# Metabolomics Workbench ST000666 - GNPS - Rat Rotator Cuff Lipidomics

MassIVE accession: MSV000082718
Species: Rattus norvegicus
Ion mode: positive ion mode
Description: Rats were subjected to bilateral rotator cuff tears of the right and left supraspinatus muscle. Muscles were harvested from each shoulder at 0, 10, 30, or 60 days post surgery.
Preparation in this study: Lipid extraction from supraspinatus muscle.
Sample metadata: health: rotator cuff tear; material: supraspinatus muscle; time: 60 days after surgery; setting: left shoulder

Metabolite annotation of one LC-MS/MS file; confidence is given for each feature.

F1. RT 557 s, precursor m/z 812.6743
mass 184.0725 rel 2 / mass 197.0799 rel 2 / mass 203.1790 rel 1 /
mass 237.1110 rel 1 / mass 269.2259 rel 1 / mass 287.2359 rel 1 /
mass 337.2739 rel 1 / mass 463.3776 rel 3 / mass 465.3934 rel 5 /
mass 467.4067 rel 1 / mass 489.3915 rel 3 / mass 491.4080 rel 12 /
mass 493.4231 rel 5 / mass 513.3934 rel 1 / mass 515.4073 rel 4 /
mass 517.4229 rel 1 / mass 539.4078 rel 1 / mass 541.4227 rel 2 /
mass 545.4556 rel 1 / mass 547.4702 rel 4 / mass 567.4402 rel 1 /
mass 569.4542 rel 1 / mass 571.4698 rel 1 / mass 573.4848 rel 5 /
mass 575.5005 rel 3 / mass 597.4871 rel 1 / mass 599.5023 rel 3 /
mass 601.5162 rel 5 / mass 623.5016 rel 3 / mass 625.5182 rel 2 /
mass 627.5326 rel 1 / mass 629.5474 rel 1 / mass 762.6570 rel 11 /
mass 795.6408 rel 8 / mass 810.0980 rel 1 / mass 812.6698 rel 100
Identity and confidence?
The ion is best explained as C51H90NO6+.
Peak formulas, by exact mass: 184.0725 C9H12O4+•; 203.1790 C15H23+; 269.2259 C20H29+; 287.2359 C20H31O+; 337.2739 C21H37O3+; 463.3776 C29H51O4+; 465.3934 C29H53O4+; 491.4080 C31H55O4+; 493.4231 C31H57O4+; 513.3934 C33H53O4+; 515.4073 C33H55O4+; 539.4078 C35H55O4+; 545.4556 C35H61O4+; 547.4702 C35H63O4+; 567.4402 C37H59O4+; 569.4542 C37H61O4+; 571.4698 C37H63O4+; 597.4871 C39H65O4+; 599.5023 C39H67O4+; 623.5016 C41H67O4+; 625.5182 C41H69O4+; 627.5326 C41H71O4+; 812.6698 precursor

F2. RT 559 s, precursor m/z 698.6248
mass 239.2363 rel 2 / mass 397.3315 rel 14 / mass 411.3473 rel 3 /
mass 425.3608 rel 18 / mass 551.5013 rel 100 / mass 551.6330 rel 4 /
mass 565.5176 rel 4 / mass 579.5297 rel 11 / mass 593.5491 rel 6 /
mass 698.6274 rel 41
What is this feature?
triacylglycerol; TG 39:0; C42H80O6; [M+NH4]+.
Peak formulas, by exact mass: 397.3315 C24H45O4+; 425.3608 C26H49O4+; 551.5013 C35H67O4+; 593.5491 C38H73O4+; 698.6274 precursor

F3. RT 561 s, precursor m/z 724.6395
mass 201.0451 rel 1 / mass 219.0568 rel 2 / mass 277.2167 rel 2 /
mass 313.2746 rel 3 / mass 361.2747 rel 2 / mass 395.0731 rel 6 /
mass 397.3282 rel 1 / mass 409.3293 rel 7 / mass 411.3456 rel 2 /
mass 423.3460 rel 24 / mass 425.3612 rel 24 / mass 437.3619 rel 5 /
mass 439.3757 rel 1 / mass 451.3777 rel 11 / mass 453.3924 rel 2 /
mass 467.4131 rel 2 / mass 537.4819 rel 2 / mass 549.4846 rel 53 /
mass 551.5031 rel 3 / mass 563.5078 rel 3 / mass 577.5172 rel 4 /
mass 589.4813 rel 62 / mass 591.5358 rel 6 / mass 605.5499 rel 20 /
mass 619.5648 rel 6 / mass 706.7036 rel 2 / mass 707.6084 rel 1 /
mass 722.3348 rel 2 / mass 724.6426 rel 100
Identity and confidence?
[M+NH4]+ of TG 41:1, C44H82O6 (rule-based lipid annotation).
Peak formulas, by exact mass: 313.2746 C19H37O3+; 423.3460 C26H47O4+; 425.3612 C26H49O4+; 437.3619 C27H49O4+; 451.3777 C28H51O4+; 551.5031 C35H67O4+; 577.5172 C37H69O4+; 591.5358 C38H71O4+; 605.5499 C39H73O4+; 619.5648 C40H75O4+; 724.6426 precursor

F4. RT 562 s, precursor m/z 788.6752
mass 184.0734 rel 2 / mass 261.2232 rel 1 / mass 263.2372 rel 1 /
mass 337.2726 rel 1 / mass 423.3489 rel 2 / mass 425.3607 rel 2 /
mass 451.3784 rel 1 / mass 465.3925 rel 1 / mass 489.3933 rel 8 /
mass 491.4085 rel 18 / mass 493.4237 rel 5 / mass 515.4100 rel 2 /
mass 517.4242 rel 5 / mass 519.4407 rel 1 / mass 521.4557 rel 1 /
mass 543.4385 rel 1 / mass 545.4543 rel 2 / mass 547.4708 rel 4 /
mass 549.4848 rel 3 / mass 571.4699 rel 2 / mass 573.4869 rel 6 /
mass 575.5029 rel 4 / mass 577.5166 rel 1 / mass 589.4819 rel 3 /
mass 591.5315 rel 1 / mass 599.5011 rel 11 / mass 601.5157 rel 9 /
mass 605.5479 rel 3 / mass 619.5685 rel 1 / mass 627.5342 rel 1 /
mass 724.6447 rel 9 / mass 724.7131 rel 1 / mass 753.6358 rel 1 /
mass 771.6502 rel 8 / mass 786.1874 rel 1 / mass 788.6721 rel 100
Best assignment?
Precursor ion composition C49H90NO6+; no structure assigned.
Peak formulas, by exact mass: 263.2372 C18H31O+; 423.3489 C26H47O4+; 451.3784 C28H51O4+; 465.3925 C29H53O4+; 489.3933 C31H53O4+; 491.4085 C31H55O4+; 493.4237 C31H57O4+; 515.4100 C33H55O4+; 517.4242 C33H57O4+; 519.4407 C33H59O4+; 543.4385 C35H59O4+; 545.4543 C35H61O4+; 547.4708 C35H63O4+; 571.4699 C37H63O4+; 573.4869 C37H65O4+; 575.5029 C37H67O4+; 577.5166 C37H69O4+; 589.4819 C37H65O5+; 599.5011 C39H67O4+; 605.5479 C39H73O4+; 627.5342 C41H71O4+; 724.6447 C44H86NO6+ (C5H4 lost); 771.6502 C49H87O6+ (NH3 lost); 788.6721 precursor

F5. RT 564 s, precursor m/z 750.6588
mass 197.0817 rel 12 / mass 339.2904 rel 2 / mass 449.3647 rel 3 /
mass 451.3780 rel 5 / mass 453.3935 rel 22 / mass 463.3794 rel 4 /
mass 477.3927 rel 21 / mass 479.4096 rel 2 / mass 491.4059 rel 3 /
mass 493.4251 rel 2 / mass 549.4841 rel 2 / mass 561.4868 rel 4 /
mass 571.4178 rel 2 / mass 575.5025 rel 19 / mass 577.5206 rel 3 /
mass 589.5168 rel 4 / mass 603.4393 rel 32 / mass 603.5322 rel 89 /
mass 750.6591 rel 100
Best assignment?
Lipid: TG 43:2 (C46H84O6, [M+NH4]+).
Peak formulas, by exact mass: 197.0817 C10H13O4+; 451.3780 C28H51O4+; 453.3935 C28H53O4+; 463.3794 C29H51O4+; 477.3927 C30H53O4+; 561.4868 C36H65O4+; 575.5025 C37H67O4+; 589.5168 C38H69O4+; 603.5322 C39H71O4+; 750.6591 precursor

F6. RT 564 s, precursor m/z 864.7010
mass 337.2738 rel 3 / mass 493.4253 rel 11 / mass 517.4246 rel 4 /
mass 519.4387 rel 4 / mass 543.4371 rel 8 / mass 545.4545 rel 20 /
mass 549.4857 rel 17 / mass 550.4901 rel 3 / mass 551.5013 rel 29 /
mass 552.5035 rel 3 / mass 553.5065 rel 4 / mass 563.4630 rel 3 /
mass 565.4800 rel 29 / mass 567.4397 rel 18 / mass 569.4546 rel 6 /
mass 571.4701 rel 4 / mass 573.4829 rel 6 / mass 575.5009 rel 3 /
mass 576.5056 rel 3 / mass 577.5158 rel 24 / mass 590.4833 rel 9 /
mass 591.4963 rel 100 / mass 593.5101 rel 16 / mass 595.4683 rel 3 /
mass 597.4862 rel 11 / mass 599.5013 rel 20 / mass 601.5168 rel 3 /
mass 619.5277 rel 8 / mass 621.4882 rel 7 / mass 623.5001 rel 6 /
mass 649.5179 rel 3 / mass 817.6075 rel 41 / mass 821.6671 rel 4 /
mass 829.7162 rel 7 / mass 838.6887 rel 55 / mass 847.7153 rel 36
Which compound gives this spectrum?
Ion formula C55H94NO6+; adduct and structure open. Class: Glycerolipids.
Peak formulas, by exact mass: 493.4253 C31H57O4+; 519.4387 C33H59O4+; 545.4545 C35H61O4+; 549.4857 C35H65O4+; 551.5013 C35H67O4+; 567.4397 C37H59O4+; 569.4546 C37H61O4+; 591.4963 C37H67O5+; 597.4862 C39H65O4+; 599.5013 C39H67O4+; 619.5277 C39H71O5+; 621.4882 C41H65O4+; 838.6887 C53H92NO6+ (C2H2 lost)

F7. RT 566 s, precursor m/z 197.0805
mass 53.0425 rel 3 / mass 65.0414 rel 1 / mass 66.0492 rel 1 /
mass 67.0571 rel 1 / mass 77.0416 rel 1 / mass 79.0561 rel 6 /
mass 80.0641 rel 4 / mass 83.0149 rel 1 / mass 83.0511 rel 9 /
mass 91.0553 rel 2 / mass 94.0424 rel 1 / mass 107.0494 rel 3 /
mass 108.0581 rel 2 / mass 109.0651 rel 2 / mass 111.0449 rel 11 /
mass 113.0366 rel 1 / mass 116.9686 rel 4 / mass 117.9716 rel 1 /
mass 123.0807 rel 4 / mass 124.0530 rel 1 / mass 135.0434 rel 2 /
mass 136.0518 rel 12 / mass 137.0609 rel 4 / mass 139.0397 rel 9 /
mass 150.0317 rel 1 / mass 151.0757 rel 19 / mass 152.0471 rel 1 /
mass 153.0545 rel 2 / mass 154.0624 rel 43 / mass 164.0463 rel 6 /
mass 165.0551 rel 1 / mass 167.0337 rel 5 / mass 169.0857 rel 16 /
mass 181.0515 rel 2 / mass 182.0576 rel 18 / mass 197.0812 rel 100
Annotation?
Ion formula C10H13O4+; adduct and structure open.
Peak formulas, by exact mass: 91.0553 C7H7+; 107.0494 C7H7O+ (C3H6O3 lost); 111.0449 C6H7O2+ (C4H6O2 lost); 123.0807 C8H11O+ (C2H2O3 lost); 135.0434 C8H7O2+ (C2H6O2 lost); 136.0518 C8H8O2+•; 139.0397 C7H7O3+ (C3H6O lost); 151.0757 C9H11O2+ (CH2O2 lost); 154.0624 C8H10O3+•; 164.0463 C9H8O3+•; 167.0337 C8H7O4+ (C2H6 lost); 169.0857 C9H13O3+ (CO lost); 182.0576 C9H10O4+•; 197.0812 precursor

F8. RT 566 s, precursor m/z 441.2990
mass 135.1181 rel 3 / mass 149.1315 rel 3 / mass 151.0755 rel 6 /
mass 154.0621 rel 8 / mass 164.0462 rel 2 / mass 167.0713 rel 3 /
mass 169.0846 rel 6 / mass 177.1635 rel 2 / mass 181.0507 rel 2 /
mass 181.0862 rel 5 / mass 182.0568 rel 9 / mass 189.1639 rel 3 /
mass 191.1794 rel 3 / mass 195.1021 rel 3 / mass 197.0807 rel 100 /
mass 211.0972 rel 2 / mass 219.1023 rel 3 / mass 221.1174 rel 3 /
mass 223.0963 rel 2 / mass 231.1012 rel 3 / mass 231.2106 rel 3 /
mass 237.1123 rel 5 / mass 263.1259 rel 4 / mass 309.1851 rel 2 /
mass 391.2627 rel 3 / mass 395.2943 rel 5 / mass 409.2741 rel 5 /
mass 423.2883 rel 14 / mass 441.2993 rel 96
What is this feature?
Tentative composition C28H41O4+.
Peak formulas, by exact mass: 151.0755 C9H11O2+; 181.0862 C10H13O3+; 197.0807 C10H13O4+; 237.1123 C13H17O4+; 395.2943 C27H39O2+ (CH2O2 lost); 409.2741 C27H37O3+ (CH4O lost); 423.2883 C28H39O3+ (H2O lost); 441.2993 precursor

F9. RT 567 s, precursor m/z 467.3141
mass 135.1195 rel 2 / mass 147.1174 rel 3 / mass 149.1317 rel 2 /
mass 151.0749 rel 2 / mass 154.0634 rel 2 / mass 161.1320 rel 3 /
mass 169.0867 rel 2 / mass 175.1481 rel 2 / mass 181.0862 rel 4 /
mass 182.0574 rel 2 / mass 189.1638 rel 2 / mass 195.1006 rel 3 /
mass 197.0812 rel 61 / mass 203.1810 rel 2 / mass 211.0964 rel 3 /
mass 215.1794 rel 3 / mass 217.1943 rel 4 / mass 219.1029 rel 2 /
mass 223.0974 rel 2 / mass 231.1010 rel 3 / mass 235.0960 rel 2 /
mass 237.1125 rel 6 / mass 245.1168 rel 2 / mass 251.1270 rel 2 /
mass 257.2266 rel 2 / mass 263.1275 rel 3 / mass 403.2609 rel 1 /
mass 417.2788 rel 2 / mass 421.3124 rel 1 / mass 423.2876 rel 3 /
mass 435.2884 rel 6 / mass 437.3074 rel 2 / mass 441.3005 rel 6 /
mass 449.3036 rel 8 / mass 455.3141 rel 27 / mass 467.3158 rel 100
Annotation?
Precursor ion composition C30H43O4+; no structure assigned.
Peak formulas, by exact mass: 147.1174 C11H15+; 161.1320 C12H17+; 181.0862 C10H13O3+; 197.0812 C10H13O4+; 211.0964 C11H15O4+; 215.1794 C16H23+; 217.1943 C16H25+; 231.1010 C14H15O3+; 237.1125 C13H17O4+; 263.1275 C15H19O4+; 435.2884 C29H39O3+ (CH4O lost); 441.3005 C28H41O4+ (C2H2 lost); 449.3036 C30H41O3+ (H2O lost); 467.3158 precursor

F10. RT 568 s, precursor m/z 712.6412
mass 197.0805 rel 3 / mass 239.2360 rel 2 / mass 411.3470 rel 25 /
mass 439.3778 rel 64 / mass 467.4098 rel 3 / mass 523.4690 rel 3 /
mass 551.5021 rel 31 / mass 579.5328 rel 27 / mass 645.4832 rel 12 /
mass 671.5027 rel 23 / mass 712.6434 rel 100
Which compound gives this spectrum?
[M+NH4]+ of TG 40:0, C43H82O6 (rule-based lipid annotation). Sum composition; the individual chains are not resolved.
Peak formulas, by exact mass: 197.0805 C10H13O4+; 411.3470 C25H47O4+; 439.3778 C27H51O4+; 467.4098 C29H55O4+; 551.5021 C35H67O4+; 579.5328 C37H71O4+; 712.6434 precursor

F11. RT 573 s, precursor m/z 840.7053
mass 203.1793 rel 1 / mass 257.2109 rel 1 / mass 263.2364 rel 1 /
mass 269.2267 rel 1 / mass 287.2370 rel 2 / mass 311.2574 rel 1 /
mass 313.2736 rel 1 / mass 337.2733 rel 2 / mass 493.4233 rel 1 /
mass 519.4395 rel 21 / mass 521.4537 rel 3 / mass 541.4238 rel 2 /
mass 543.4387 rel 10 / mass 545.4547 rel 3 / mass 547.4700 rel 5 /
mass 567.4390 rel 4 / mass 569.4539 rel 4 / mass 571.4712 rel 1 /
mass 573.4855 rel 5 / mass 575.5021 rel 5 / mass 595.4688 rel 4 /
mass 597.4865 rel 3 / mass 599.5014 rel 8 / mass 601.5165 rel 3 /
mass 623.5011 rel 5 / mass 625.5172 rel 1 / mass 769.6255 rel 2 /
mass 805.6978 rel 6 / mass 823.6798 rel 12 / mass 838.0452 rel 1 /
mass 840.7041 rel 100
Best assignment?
Ion formula C53H94NO6+; adduct and structure open. Class: Glycerolipids.
Peak formulas, by exact mass: 269.2267 C20H29+; 287.2370 C20H31O+; 337.2733 C21H37O3+; 493.4233 C31H57O4+; 519.4395 C33H59O4+; 541.4238 C35H57O4+; 543.4387 C35H59O4+; 545.4547 C35H61O4+; 547.4700 C35H63O4+; 567.4390 C37H59O4+; 571.4712 C37H63O4+; 573.4855 C37H65O4+; 575.5021 C37H67O4+; 597.4865 C39H65O4+; 599.5014 C39H67O4+; 601.5165 C39H69O4+; 623.5011 C41H67O4+; 625.5172 C41H69O4+; 805.6978 C53H91NO4+•; 823.6798 C53H91O6+ (NH3 lost); 840.7041 precursor

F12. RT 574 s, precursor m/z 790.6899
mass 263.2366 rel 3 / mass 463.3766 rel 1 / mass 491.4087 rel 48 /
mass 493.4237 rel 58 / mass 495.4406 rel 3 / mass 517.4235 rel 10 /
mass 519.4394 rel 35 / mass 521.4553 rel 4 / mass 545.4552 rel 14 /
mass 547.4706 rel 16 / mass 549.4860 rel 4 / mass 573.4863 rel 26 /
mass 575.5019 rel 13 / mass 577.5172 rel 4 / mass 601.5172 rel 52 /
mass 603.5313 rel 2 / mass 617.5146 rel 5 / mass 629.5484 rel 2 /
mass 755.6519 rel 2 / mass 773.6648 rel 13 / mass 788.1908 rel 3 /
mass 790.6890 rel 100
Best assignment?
Level 3: TG 46:3 | C49H88O6 | [M+NH4]+. Only the total of carbons and double bonds is known.
Peak formulas, by exact mass: 263.2366 C18H31O+; 491.4087 C31H55O4+; 493.4237 C31H57O4+; 495.4406 C31H59O4+; 517.4235 C33H57O4+; 519.4394 C33H59O4+; 521.4553 C33H61O4+; 545.4552 C35H61O4+; 547.4706 C35H63O4+; 549.4860 C35H65O4+; 573.4863 C37H65O4+; 575.5019 C37H67O4+; 577.5172 C37H69O4+; 601.5172 C39H69O4+; 617.5146 C39H69O5+; 773.6648 C49H89O6+ (NH3 lost); 790.6890 precursor

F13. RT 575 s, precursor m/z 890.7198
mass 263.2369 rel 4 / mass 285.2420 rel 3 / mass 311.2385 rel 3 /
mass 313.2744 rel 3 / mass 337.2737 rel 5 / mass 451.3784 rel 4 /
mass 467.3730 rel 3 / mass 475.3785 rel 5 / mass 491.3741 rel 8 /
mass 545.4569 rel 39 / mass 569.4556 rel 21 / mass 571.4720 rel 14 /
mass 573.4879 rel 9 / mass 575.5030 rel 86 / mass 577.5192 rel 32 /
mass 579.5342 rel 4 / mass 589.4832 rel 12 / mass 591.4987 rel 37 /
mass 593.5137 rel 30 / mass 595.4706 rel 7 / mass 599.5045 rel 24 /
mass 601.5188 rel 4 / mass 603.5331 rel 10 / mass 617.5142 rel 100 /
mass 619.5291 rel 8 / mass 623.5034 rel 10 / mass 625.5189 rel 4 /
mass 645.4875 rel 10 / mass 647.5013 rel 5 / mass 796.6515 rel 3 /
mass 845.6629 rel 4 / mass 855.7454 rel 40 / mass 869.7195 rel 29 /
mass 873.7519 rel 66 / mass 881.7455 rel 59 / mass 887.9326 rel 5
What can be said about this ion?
Level 3: TG 54:9 | C57H92O6 | [M+NH4]+. Only the total of carbons and double bonds is known.
Peak formulas, by exact mass: 337.2737 C21H37O3+; 451.3784 C28H51O4+; 475.3785 C30H51O4+; 491.3741 C30H51O5+; 545.4569 C35H61O4+; 569.4556 C37H61O4+; 571.4720 C37H63O4+; 573.4879 C37H65O4+; 575.5030 C37H67O4+; 577.5192 C37H69O4+; 579.5342 C37H71O4+; 589.4832 C37H65O5+; 591.4987 C37H67O5+; 593.5137 C37H69O5+; 595.4706 C39H63O4+; 599.5045 C39H67O4+; 603.5331 C39H71O4+; 617.5142 C39H69O5+; 619.5291 C39H71O5+; 623.5034 C41H67O4+; 645.4875 C43H65O4+; 647.5013 C43H67O4+

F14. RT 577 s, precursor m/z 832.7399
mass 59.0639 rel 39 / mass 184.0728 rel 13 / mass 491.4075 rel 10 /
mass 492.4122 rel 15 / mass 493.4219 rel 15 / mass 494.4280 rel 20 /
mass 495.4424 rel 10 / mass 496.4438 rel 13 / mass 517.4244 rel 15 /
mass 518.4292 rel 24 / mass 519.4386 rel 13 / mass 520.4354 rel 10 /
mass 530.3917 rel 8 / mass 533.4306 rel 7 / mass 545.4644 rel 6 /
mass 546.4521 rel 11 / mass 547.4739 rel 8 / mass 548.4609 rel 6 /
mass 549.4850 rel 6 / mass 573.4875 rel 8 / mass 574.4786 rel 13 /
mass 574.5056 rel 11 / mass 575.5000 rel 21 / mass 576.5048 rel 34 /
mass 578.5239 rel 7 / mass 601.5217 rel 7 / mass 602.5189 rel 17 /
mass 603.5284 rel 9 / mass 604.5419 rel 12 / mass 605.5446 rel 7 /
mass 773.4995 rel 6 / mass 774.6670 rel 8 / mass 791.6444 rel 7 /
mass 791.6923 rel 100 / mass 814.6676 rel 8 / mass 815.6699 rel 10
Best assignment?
Level 3: TG 49:3 | C52H94O6 | [M+NH4]+. Sum composition; the individual chains are not resolved.
Peak formulas, by exact mass: 491.4075 C31H55O4+; 495.4424 C31H59O4+; 517.4244 C33H57O4+; 519.4386 C33H59O4+; 520.4354 C32H58NO4+; 546.4521 C34H60NO4+; 547.4739 C35H63O4+; 573.4875 C37H65O4+; 574.5056 C33H68NO6+; 601.5217 C39H69O4+; 604.5419 C39H72O4+•

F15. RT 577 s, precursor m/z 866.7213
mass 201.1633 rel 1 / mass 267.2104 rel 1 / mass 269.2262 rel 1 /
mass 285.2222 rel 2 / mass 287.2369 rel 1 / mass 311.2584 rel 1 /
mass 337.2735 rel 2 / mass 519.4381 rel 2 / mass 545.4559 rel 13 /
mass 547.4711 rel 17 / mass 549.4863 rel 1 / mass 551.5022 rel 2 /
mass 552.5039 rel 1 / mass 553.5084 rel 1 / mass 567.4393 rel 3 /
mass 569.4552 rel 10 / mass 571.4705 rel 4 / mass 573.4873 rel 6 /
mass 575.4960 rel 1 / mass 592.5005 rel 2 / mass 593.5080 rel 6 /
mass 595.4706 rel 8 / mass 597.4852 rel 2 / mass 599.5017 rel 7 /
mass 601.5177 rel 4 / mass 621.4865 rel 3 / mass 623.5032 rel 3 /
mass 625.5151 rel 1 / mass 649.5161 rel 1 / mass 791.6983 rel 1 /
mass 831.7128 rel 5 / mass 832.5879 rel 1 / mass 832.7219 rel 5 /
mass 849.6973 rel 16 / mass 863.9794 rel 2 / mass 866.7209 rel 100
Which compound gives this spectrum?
Ion formula C55H96NO6+; adduct and structure open. Class: Glycerolipids.
Peak formulas, by exact mass: 267.2104 C20H27+; 269.2262 C20H29+; 285.2222 C20H29O+; 287.2369 C20H31O+; 311.2584 C19H35O3+; 337.2735 C21H37O3+; 545.4559 C35H61O4+; 547.4711 C35H63O4+; 549.4863 C35H65O4+; 551.5022 C35H67O4+; 567.4393 C37H59O4+; 569.4552 C37H61O4+; 571.4705 C37H63O4+; 573.4873 C37H65O4+; 595.4706 C39H63O4+; 597.4852 C39H65O4+; 599.5017 C39H67O4+; 601.5177 C39H69O4+; 621.4865 C41H65O4+; 623.5032 C41H67O4+; 831.7128 C55H93NO4+•; 849.6973 C55H93O6+ (NH3 lost); 866.7209 precursor

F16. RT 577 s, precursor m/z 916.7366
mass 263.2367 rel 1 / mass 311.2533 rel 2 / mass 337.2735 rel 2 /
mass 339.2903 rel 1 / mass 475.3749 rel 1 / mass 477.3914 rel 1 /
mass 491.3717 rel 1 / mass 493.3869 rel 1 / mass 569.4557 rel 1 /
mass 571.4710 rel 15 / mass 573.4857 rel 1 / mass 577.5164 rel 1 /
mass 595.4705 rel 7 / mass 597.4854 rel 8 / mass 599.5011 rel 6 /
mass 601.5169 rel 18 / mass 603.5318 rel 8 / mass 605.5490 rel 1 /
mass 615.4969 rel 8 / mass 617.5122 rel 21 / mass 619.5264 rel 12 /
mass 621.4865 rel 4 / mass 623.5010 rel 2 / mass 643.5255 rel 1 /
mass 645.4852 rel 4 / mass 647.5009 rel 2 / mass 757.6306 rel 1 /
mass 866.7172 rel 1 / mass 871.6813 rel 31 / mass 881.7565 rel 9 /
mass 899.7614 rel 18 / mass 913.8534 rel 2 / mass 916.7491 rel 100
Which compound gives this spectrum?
[M+NH4]+ of TG 56:10, C59H94O6 (rule-based lipid annotation). Sum composition; the individual chains are not resolved.
Peak formulas, by exact mass: 337.2735 C21H37O3+; 491.3717 C30H51O5+; 571.4710 C37H63O4+; 595.4705 C39H63O4+; 597.4854 C39H65O4+; 599.5011 C39H67O4+; 601.5169 C39H69O4+; 605.5490 C39H73O4+; 615.4969 C39H67O5+; 617.5122 C39H69O5+; 621.4865 C41H65O4+; 623.5010 C41H67O4+; 645.4852 C43H65O4+; 647.5009 C43H67O4+; 871.6813 C57H91O6+ (C2H7N lost); 916.7491 precursor

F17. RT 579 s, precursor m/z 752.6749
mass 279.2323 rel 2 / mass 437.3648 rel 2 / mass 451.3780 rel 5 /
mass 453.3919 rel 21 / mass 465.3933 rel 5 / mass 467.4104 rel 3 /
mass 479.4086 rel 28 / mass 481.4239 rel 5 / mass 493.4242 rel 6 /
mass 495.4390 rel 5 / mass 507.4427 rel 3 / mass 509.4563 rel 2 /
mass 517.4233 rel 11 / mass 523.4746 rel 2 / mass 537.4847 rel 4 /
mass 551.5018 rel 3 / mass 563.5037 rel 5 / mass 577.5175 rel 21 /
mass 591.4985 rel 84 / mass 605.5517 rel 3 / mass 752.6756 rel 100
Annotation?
Level 3: TG 43:1 | C46H86O6 | [M+NH4]+.
Peak formulas, by exact mass: 451.3780 C28H51O4+; 465.3933 C29H53O4+; 479.4086 C30H55O4+; 481.4239 C30H57O4+; 493.4242 C31H57O4+; 495.4390 C31H59O4+; 563.5037 C36H67O4+; 577.5175 C37H69O4+; 752.6756 precursor

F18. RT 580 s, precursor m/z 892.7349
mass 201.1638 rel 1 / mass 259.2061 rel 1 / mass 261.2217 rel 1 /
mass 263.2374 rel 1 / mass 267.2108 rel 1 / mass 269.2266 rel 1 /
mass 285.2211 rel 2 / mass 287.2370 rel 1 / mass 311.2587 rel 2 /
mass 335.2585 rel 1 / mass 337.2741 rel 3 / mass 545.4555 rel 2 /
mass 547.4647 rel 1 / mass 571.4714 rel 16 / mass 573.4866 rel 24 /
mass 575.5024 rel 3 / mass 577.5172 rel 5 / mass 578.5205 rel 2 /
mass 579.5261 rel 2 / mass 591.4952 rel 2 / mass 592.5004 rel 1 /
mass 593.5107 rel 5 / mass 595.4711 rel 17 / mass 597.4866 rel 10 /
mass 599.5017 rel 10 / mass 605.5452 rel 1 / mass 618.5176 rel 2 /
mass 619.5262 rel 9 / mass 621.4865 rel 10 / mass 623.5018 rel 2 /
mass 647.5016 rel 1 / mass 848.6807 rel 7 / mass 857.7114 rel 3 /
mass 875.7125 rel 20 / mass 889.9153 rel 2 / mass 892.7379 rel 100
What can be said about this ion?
Ion formula C57H98NO6+; adduct and structure open. Class: Glycerolipids.
Peak formulas, by exact mass: 267.2108 C20H27+; 285.2211 C20H29O+; 287.2370 C20H31O+; 311.2587 C19H35O3+; 337.2741 C21H37O3+; 545.4555 C35H61O4+; 571.4714 C37H63O4+; 573.4866 C37H65O4+; 575.5024 C37H67O4+; 577.5172 C37H69O4+; 595.4711 C39H63O4+; 597.4866 C39H65O4+; 599.5017 C39H67O4+; 621.4865 C41H65O4+; 623.5018 C41H67O4+; 647.5016 C43H67O4+; 848.6807 C54H90NO6+ (C3H8 lost); 875.7125 C57H95O6+ (NH3 lost); 892.7379 precursor
